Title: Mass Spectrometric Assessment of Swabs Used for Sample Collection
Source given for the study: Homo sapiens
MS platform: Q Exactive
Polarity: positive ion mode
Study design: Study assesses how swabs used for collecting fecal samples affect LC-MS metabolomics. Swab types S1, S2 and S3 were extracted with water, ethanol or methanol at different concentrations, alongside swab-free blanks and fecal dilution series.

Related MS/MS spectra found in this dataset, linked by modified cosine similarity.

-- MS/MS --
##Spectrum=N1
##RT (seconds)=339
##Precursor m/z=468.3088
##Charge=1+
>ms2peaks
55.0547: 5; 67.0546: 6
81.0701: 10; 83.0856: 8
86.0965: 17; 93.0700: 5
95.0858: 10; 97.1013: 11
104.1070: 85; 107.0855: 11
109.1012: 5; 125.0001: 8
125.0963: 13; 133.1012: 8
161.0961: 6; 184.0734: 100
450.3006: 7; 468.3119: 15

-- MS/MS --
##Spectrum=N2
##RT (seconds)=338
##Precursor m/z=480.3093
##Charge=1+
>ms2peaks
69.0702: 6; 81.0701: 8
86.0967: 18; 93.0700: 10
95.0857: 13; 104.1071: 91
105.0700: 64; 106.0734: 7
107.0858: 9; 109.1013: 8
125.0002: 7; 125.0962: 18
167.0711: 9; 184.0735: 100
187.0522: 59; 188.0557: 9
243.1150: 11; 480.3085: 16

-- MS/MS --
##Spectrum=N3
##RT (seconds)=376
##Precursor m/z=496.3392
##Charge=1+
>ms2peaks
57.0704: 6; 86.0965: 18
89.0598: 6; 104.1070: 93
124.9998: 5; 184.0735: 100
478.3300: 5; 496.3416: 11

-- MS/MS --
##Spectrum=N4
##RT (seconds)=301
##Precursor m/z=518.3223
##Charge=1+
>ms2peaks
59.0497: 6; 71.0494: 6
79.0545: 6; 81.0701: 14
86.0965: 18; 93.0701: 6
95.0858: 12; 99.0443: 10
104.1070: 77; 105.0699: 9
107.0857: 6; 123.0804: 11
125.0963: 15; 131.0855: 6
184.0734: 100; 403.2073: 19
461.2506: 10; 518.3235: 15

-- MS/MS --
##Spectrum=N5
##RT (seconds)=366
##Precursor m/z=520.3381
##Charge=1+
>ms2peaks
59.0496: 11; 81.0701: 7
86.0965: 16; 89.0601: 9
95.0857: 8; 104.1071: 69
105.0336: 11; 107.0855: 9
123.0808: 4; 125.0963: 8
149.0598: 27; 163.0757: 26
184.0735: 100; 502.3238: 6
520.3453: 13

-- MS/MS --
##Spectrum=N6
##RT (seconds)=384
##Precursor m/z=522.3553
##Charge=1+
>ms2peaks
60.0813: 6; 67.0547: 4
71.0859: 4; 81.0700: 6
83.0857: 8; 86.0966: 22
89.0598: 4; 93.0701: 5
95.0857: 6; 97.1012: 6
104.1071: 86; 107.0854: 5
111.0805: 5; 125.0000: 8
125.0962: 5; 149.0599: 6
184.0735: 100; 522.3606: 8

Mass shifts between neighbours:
N6 vs N3: delta m/z 26.0161, +C2H2
N6 vs N1: delta m/z 54.0464, +C4H6
N6 vs N5: delta m/z 2.0172, +H2
N6 vs N4: delta m/z 4.0330, +H4
N6 vs N2: delta m/z 42.0460, +C3H6

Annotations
N3: LPC 16:0, C24H50NO7P, [M+H]+; lysophosphatidylcholine by its class-specific fragments. Branching and the place of the chain on the backbone are not determined.
N6: Fragments are those of a lysophosphatidylcholine. Mass fits LPC 18:1, C26H52NO7P, as [M+H]+.
N1: Fragments are those of a lysophosphatidylcholine. Mass fits LPC 14:0, C22H46NO7P, as [M+H]+. Branching and the place of the chain on the backbone are not determined.
N5: Fragment formulas: 184.0735 C5H15NO4P+, 163.0757 C10H11O2+, 149.0598 C9H9O2+, 105.0336 C7H5O+, 104.1071 C5H14NO+, 86.0965 C5H12N+. [M+H]+ of LPC 18:2, C26H50NO7P (rule-based lipid annotation). The chain is known only by its carbons and double bonds.
N4: Lipid: LPC 18:3 (C26H48NO7P, [M+H]+). Double-bond position and branching are not determined.
N2: LPC 15:1, C23H46NO7P, [M+H]+; lysophosphatidylcholine by its class-specific fragments. Double-bond position and branching are not determined.
